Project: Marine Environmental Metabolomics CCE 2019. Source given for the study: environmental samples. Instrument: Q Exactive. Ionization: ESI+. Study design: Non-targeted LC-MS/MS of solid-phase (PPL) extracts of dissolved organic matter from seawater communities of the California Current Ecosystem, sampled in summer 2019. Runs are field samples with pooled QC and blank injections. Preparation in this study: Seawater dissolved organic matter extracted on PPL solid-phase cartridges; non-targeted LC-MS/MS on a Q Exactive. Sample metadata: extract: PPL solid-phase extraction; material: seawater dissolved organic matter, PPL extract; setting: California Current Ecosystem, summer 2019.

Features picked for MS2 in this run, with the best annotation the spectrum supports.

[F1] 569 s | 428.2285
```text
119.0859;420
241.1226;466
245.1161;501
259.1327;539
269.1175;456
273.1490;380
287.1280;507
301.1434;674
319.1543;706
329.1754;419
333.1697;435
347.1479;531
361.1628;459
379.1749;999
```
Ion C21H34NO8+, likely [M+NH4]+ of C21H30O8; structure open.
Peak assignments: 119.0859 C9H11+ | 301.1434 C18H21O4+ | 319.1543 C18H23O5+ | 329.1754 C20H25O4+ | 333.1697 C19H25O5+ | 379.1749 C20H27O7+

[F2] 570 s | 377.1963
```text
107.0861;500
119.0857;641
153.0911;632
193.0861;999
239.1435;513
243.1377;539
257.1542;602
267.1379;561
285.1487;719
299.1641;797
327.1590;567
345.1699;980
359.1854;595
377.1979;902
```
The ion is C21H29O6+.
Peak assignments: 107.0861 C8H11+ | 119.0857 C9H11+ | 153.0911 C9H13O2+ | 193.0861 C11H13O3+ | 239.1435 C17H19O+ | 243.1377 C16H19O2+ | 257.1542 C17H21O2+ | 267.1379 C18H19O2+ | 285.1487 C18H21O3+ | 299.1641 C19H23O3+ | 327.1590 C20H23O4+ | 345.1699 C20H25O5+ | 359.1854 C21H27O5+ | 377.1979 precursor

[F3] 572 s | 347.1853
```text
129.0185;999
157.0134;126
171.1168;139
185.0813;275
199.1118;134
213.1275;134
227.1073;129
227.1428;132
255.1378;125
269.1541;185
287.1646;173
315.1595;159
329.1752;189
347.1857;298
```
The ion is C20H27O5+.
Peak assignments: 129.0185 C5H5O4+ | 157.0134 C6H5O5+ | 171.1168 C13H15+ | 185.0813 C9H13O4+ | 199.1118 C14H15O+ | 213.1275 C15H17O+ | 227.1073 C15H15O2+ | 227.1428 C16H19O+ | 255.1378 C17H19O2+ | 269.1541 C18H21O2+ | 287.1646 C18H23O3+ | 315.1595 C19H23O4+ | 329.1752 C20H25O4+ | 347.1857 precursor

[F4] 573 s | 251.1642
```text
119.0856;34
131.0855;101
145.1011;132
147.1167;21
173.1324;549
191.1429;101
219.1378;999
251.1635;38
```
The ion is C15H23O3+.
Peak assignments: 131.0855 C10H11+ | 145.1011 C11H13+ | 173.1324 C13H17+ | 191.1429 C13H19O+ | 219.1378 C14H19O2+ | 251.1635 precursor

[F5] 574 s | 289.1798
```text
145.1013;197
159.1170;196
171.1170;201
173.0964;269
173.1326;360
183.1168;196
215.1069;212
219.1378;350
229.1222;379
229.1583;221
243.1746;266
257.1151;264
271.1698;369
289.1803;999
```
The ion is C18H25O3+.
Peak assignments: 145.1013 C11H13+ | 159.1170 C12H15+ | 171.1170 C13H15+ | 173.0964 C12H13O+ | 173.1326 C13H17+ | 183.1168 C14H15+ | 215.1069 C14H15O2+ | 219.1378 C14H19O2+ | 229.1222 C15H17O2+ | 229.1583 C16H21O+ | 243.1746 C17H23O+ | 271.1698 C18H23O2+ | 289.1803 precursor

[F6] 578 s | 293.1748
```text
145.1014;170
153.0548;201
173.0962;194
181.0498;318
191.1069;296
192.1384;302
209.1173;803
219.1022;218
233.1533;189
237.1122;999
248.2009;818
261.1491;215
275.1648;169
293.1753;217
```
The ion is C17H25O4+.
Peak assignments: 145.1014 C11H13+ | 153.0548 C8H9O3+ | 173.0962 C12H13O+ | 181.0498 C9H9O4+ | 191.1069 C12H15O2+ | 209.1173 C12H17O3+ | 219.1022 C13H15O3+ | 233.1533 C15H21O2+ | 237.1122 C13H17O4+ | 261.1491 C16H21O3+ | 275.1648 C17H23O3+ | 293.1753 precursor

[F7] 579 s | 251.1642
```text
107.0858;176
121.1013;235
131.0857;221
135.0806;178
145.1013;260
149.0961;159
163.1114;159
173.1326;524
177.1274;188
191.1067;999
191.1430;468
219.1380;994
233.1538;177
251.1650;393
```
Ion C15H23O3+, likely [M+H]+ of C15H22O3; structure open.
Peak assignments: 107.0858 C8H11+ | 121.1013 C9H13+ | 131.0857 C10H11+ | 135.0806 C9H11O+ | 145.1013 C11H13+ | 149.0961 C10H13O+ | 163.1114 C11H15O+ | 173.1326 C13H17+ | 177.1274 C12H17O+ | 191.1067 C12H15O2+ | 191.1430 C13H19O+ | 219.1380 C14H19O2+ | 233.1538 C15H21O2+ | 251.1650 precursor

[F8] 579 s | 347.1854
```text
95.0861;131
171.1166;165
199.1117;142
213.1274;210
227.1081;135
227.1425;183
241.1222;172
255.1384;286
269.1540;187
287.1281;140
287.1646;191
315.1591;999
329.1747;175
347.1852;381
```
The ion is C20H27O5+.
Peak assignments: 95.0861 C7H11+ | 171.1166 C13H15+ | 199.1117 C14H15O+ | 213.1274 C15H17O+ | 227.1081 C15H15O2+ | 241.1222 C16H17O2+ | 255.1384 C17H19O2+ | 269.1540 C18H21O2+ | 287.1281 C17H19O4+ | 287.1646 C18H23O3+ | 315.1591 C19H23O4+ | 329.1747 C20H25O4+ | 347.1852 precursor

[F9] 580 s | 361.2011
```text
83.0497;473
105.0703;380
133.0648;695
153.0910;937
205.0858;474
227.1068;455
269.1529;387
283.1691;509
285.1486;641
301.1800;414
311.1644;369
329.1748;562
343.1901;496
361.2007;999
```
The ion is C21H29O5+.
Peak assignments: 83.0497 C5H7O+ | 105.0703 C8H9+ | 133.0648 C9H9O+ | 153.0910 C9H13O2+ | 205.0858 C12H13O3+ | 227.1068 C15H15O2+ | 283.1691 C19H23O2+ | 285.1486 C18H21O3+ | 301.1800 C19H25O3+ | 311.1644 C20H23O3+ | 329.1748 C20H25O4+ | 343.1901 C21H27O4+ | 361.2007 precursor

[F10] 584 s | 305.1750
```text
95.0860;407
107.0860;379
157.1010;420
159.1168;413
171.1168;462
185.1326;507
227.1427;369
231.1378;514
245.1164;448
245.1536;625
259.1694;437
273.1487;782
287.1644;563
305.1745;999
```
The ion is C18H25O4+.
Peak assignments: 95.0860 C7H11+ | 107.0860 C8H11+ | 157.1010 C12H13+ | 159.1168 C12H15+ | 171.1168 C13H15+ | 185.1326 C14H17+ | 227.1427 C16H19O+ | 231.1378 C15H19O2+ | 245.1536 C16H21O2+ | 259.1694 C17H23O2+ | 273.1487 C17H21O3+ | 287.1644 C18H23O3+ | 305.1745 precursor

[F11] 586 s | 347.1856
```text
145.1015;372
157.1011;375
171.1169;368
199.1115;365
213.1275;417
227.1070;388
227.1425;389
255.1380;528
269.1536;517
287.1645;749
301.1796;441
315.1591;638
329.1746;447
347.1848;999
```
The ion is C20H27O5+.
Peak assignments: 145.1015 C11H13+ | 157.1011 C12H13+ | 171.1169 C13H15+ | 199.1115 C14H15O+ | 213.1275 C15H17O+ | 227.1070 C15H15O2+ | 255.1380 C17H19O2+ | 269.1536 C18H21O2+ | 287.1645 C18H23O3+ | 301.1796 C19H25O3+ | 315.1591 C19H23O4+ | 329.1746 C20H25O4+ | 347.1848 precursor

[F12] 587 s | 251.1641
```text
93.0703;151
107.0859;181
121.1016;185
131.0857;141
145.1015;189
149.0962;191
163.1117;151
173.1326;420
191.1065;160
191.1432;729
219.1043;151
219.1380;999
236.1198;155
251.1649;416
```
Ion C15H23O3+, likely [M+H]+ of C15H22O3; structure open.
Peak assignments: 93.0703 C7H9+ | 107.0859 C8H11+ | 121.1016 C9H13+ | 131.0857 C10H11+ | 145.1015 C11H13+ | 149.0962 C10H13O+ | 163.1117 C11H15O+ | 173.1326 C13H17+ | 191.1065 C12H15O2+ | 191.1432 C13H19O+ | 219.1380 C14H19O2+ | 251.1649 precursor

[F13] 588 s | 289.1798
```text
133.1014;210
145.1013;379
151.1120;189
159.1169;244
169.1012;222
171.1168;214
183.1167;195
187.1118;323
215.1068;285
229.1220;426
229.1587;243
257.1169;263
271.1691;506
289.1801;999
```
The ion is C18H25O3+.
Peak assignments: 133.1014 C10H13+ | 145.1013 C11H13+ | 151.1120 C10H15O+ | 159.1169 C12H15+ | 169.1012 C13H13+ | 171.1168 C13H15+ | 183.1167 C14H15+ | 187.1118 C13H15O+ | 215.1068 C14H15O2+ | 229.1220 C15H17O2+ | 229.1587 C16H21O+ | 271.1691 C18H23O2+ | 289.1801 precursor

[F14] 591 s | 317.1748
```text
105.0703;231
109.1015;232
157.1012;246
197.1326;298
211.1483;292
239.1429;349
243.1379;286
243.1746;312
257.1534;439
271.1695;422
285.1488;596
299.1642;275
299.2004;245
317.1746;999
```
The ion is C19H25O4+.
Peak assignments: 105.0703 C8H9+ | 109.1015 C8H13+ | 157.1012 C12H13+ | 197.1326 C15H17+ | 211.1483 C16H19+ | 239.1429 C17H19O+ | 243.1379 C16H19O2+ | 243.1746 C17H23O+ | 257.1534 C17H21O2+ | 271.1695 C18H23O2+ | 285.1488 C18H21O3+ | 299.1642 C19H23O3+ | 317.1746 precursor

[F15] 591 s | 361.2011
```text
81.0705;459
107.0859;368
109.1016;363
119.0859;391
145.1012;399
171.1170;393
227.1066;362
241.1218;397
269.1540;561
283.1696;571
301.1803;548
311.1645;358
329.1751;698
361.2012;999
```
The ion is C21H29O5+.
Peak assignments: 81.0705 C6H9+ | 107.0859 C8H11+ | 109.1016 C8H13+ | 119.0859 C9H11+ | 145.1012 C11H13+ | 171.1170 C13H15+ | 227.1066 C15H15O2+ | 269.1540 C18H21O2+ | 283.1696 C19H23O2+ | 301.1803 C19H25O3+ | 311.1645 C20H23O3+ | 329.1751 C20H25O4+ | 361.2012 precursor

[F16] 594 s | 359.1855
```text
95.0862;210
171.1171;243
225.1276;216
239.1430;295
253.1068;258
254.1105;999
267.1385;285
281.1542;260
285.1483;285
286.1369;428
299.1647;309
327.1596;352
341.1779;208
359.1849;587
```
The ion is C21H27O5+.
Peak assignments: 95.0862 C7H11+ | 171.1171 C13H15+ | 225.1276 C16H17O+ | 239.1430 C17H19O+ | 253.1068 C13H17O5+ | 254.1105 C20H14+• | 267.1385 C18H19O2+ | 281.1542 C19H21O2+ | 285.1483 C18H21O3+ | 286.1369 C21H18O+• | 299.1647 C19H23O3+ | 327.1596 C20H23O4+ | 359.1849 precursor

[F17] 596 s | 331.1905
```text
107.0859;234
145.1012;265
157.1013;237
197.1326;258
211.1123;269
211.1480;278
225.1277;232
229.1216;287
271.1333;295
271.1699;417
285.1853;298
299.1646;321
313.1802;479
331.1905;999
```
The ion is C20H27O4+.
Peak assignments: 107.0859 C8H11+ | 145.1012 C11H13+ | 157.1013 C12H13+ | 197.1326 C15H17+ | 211.1123 C15H15O+ | 211.1480 C16H19+ | 225.1277 C16H17O+ | 271.1333 C17H19O3+ | 271.1699 C18H23O2+ | 285.1853 C19H25O2+ | 299.1646 C19H23O3+ | 313.1802 C20H25O3+ | 331.1905 precursor

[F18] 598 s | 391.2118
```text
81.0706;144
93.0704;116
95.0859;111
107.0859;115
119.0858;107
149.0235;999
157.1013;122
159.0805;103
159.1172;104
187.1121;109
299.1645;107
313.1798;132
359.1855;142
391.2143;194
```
The ion is C22H31O6+.
Peak assignments: 81.0706 C6H9+ | 93.0704 C7H9+ | 95.0859 C7H11+ | 107.0859 C8H11+ | 119.0858 C9H11+ | 149.0235 C8H5O3+ | 157.1013 C12H13+ | 159.0805 C11H11O+ | 159.1172 C12H15+ | 187.1121 C13H15O+ | 299.1645 C19H23O3+ | 313.1798 C20H25O3+ | 359.1855 C21H27O5+ | 391.2143 precursor

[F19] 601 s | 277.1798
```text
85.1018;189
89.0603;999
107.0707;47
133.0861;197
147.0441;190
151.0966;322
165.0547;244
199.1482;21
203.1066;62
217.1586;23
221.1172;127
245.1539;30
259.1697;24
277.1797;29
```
Ion C17H25O3+, likely [M+H]+ of C17H24O3; structure open.
Structure candidates for C17H24O3 [M+H]+, most likely first: 17% 3,5-Di-tert-butyl-4-hydroxycinnamic acid, (E)-, CC(C)(C)c1cc(C=CC(=O)O)cc(C(C)(C)C)c1O | 83% something else
Peak assignments: 85.1018 C6H13+ | 107.0707 C4H11O3+ | 147.0441 C9H7O2+ | 165.0547 C9H9O3+ | 203.1066 C13H15O2+ | 221.1172 C13H17O3+ | 277.1797 precursor

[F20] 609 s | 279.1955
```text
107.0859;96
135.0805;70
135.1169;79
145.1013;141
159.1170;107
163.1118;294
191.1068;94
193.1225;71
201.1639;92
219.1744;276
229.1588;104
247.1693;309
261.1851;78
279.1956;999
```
The ion is C17H27O3+.
Peak assignments: 107.0859 C8H11+ | 135.0805 C9H11O+ | 135.1169 C10H15+ | 145.1013 C11H13+ | 159.1170 C12H15+ | 163.1118 C11H15O+ | 191.1068 C12H15O2+ | 193.1225 C12H17O2+ | 201.1639 C15H21+ | 219.1744 C15H23O+ | 229.1588 C16H21O+ | 247.1693 C16H23O2+ | 261.1851 C17H25O2+ | 279.1956 precursor

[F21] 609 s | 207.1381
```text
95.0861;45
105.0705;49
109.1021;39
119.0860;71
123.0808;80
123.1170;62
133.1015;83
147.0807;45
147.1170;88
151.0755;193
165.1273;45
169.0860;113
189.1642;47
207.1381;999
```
The ion is C13H19O2+.
Peak assignments: 95.0861 C7H11+ | 105.0705 C8H9+ | 109.1021 C8H13+ | 119.0860 C9H11+ | 123.0808 C8H11O+ | 123.1170 C9H15+ | 133.1015 C10H13+ | 147.0807 C10H11O+ | 147.1170 C11H15+ | 151.0755 C9H11O2+ | 165.1273 C11H17O+ | 207.1381 precursor

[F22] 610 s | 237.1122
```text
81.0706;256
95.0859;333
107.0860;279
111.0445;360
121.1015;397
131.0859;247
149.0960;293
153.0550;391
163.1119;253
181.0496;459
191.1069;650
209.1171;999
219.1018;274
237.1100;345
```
The ion is C13H17O4+.
Peak assignments: 81.0706 C6H9+ | 95.0859 C7H11+ | 107.0860 C8H11+ | 111.0445 C6H7O2+ | 121.1015 C9H13+ | 131.0859 C10H11+ | 149.0960 C10H13O+ | 153.0550 C8H9O3+ | 163.1119 C11H15O+ | 181.0496 C9H9O4+ | 191.1069 C12H15O2+ | 209.1171 C12H17O3+ | 219.1018 C13H15O3+ | 237.1100 precursor

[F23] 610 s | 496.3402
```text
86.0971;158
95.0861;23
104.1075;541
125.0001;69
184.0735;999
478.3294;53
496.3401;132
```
lysophosphatidylcholine; LPC 16:0; C24H50NO7P; [M+H]+. Branching and the place of the chain on the backbone are not determined.
Peak assignments: 86.0971 C5H12N+ | 104.1075 C5H14NO+ | 125.0001 C2H6O4P+ | 184.0735 C5H15NO4P+ | 478.3294 C24H49NO6P+ | 496.3401 precursor

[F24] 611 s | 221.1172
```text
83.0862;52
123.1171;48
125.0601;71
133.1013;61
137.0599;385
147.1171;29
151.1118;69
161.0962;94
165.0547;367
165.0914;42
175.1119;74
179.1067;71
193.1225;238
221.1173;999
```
The ion is C13H17O3+.
Peak assignments: 83.0862 C6H11+ | 123.1171 C9H15+ | 125.0601 C7H9O2+ | 133.1013 C10H13+ | 137.0599 C8H9O2+ | 147.1171 C11H15+ | 151.1118 C10H15O+ | 161.0962 C11H13O+ | 165.0547 C9H9O3+ | 165.0914 C10H13O2+ | 175.1119 C12H15O+ | 179.1067 C11H15O2+ | 193.1225 C12H17O2+ | 221.1173 precursor

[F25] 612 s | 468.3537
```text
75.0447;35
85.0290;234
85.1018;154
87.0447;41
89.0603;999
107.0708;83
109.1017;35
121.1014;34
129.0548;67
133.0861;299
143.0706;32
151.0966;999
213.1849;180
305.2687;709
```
Ion C23H50NO8+, likely [M+NH4]+ of C23H46O8; structure open. Class: Organooxygen compounds.
Peak assignments: 85.0290 C4H5O2+ | 85.1018 C6H13+ | 87.0447 C4H7O2+ | 89.0603 C4H9O2+ | 107.0708 C4H11O3+ | 129.0548 C6H9O3+ | 133.0861 C6H13O3+ | 151.0966 C6H15O4+ | 213.1849 C13H25O2+ | 305.2687 C17H37O4+

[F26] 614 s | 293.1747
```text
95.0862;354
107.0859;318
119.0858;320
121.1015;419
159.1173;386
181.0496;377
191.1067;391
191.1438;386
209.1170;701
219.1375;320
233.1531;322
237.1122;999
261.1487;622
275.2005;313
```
The ion is C17H25O4+.
Peak assignments: 95.0862 C7H11+ | 107.0859 C8H11+ | 119.0858 C9H11+ | 121.1015 C9H13+ | 159.1173 C12H15+ | 181.0496 C9H9O4+ | 191.1067 C12H15O2+ | 191.1438 C13H19O+ | 209.1170 C12H17O3+ | 219.1375 C14H19O2+ | 237.1122 C13H17O4+ | 261.1487 C16H21O3+

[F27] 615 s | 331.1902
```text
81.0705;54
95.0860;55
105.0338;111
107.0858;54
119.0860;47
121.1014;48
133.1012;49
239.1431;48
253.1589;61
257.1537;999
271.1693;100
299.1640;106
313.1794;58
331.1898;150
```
The ion is C20H27O4+.
Peak assignments: 81.0705 C6H9+ | 95.0860 C7H11+ | 105.0338 C7H5O+ | 107.0858 C8H11+ | 119.0860 C9H11+ | 121.1014 C9H13+ | 133.1012 C10H13+ | 239.1431 C17H19O+ | 253.1589 C18H21O+ | 257.1537 C17H21O2+ | 271.1693 C18H23O2+ | 299.1640 C19H23O3+ | 331.1898 precursor

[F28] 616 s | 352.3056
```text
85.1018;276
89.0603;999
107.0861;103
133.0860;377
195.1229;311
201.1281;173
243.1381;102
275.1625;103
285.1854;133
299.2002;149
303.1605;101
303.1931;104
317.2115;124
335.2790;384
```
Ion C18H42NO5+, likely [M+NH4]+ of C18H38O5; structure open. Class: Organooxygen compounds.
Structure candidates for C18H38O5 [M+NH4]+, most likely first: 19% 2-[2-[2-(2-decoxyethoxy)ethoxy]ethoxy]ethanol, CCCCCCCCCCOCCOCCOCCOCCO | 81% something else
Peak assignments: 85.1018 C6H13+ | 107.0861 C8H11+ | 195.1229 C8H19O5+ | 335.2790 C18H39O5+

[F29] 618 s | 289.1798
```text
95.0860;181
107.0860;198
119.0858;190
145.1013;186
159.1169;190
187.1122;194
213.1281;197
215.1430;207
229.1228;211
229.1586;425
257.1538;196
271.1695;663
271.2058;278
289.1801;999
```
The ion is C18H25O3+.
Peak assignments: 95.0860 C7H11+ | 107.0860 C8H11+ | 119.0858 C9H11+ | 145.1013 C11H13+ | 159.1169 C12H15+ | 187.1122 C13H15O+ | 213.1281 C15H17O+ | 215.1430 C15H19O+ | 229.1228 C15H17O2+ | 229.1586 C16H21O+ | 257.1538 C17H21O2+ | 271.1695 C18H23O2+ | 289.1801 precursor

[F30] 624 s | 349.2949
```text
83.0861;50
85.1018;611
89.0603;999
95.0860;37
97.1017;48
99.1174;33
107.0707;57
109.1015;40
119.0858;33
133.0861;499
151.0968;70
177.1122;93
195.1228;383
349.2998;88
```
Ion C19H41O5+, likely [M+H]+ of C19H40O5; structure open. Class: Organooxygen compounds.
Structure candidates for C19H40O5 [M+H]+, most likely first: 18% 2-[2-[2-(2-undecoxyethoxy)ethoxy]ethoxy]ethanol, CCCCCCCCCCCOCCOCCOCCOCCO | 82% something else
Peak assignments: 83.0861 C6H11+ | 85.1018 C6H13+ | 97.1017 C7H13+ | 107.0707 C4H11O3+ | 151.0968 C6H15O4+ | 195.1228 C8H19O5+ | 349.2998 precursor

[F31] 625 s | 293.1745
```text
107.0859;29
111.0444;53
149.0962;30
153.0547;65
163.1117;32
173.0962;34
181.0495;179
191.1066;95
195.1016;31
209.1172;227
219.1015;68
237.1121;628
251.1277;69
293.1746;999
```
Ion C17H25O4+, likely [M+H]+ of C17H24O4; structure open.
Peak assignments: 107.0859 C8H11+ | 111.0444 C6H7O2+ | 149.0962 C10H13O+ | 153.0547 C8H9O3+ | 163.1117 C11H15O+ | 173.0962 C12H13O+ | 181.0495 C9H9O4+ | 191.1066 C12H15O2+ | 195.1016 C11H15O3+ | 209.1172 C12H17O3+ | 219.1015 C13H15O3+ | 237.1121 C13H17O4+ | 251.1277 C14H19O4+ | 293.1746 precursor

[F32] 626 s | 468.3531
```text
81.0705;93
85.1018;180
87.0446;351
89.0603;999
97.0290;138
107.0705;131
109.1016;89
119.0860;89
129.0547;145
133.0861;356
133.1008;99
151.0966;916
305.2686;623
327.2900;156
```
Ion C23H50NO8+, likely [M+NH4]+ of C23H46O8; structure open.
Peak assignments: 81.0705 C6H9+ | 85.1018 C6H13+ | 87.0446 C4H7O2+ | 89.0603 C4H9O2+ | 97.0290 C5H5O2+ | 107.0705 C4H11O3+ | 109.1016 C8H13+ | 119.0860 C9H11+ | 129.0547 C6H9O3+ | 133.0861 C6H13O3+ | 133.1008 C10H13+ | 151.0966 C6H15O4+ | 305.2686 C17H37O4+ | 327.2900 C20H39O3+

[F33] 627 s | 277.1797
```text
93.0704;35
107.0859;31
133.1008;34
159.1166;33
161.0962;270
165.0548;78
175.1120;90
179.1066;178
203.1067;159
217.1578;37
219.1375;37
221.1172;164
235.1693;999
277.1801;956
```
The ion is C17H25O3+.
Peak assignments: 161.0962 C11H13O+ | 165.0548 C9H9O3+ | 175.1120 C12H15O+ | 179.1066 C11H15O2+ | 203.1067 C13H15O2+ | 221.1172 C13H17O3+ | 235.1693 C15H23O2+ | 277.1801 precursor
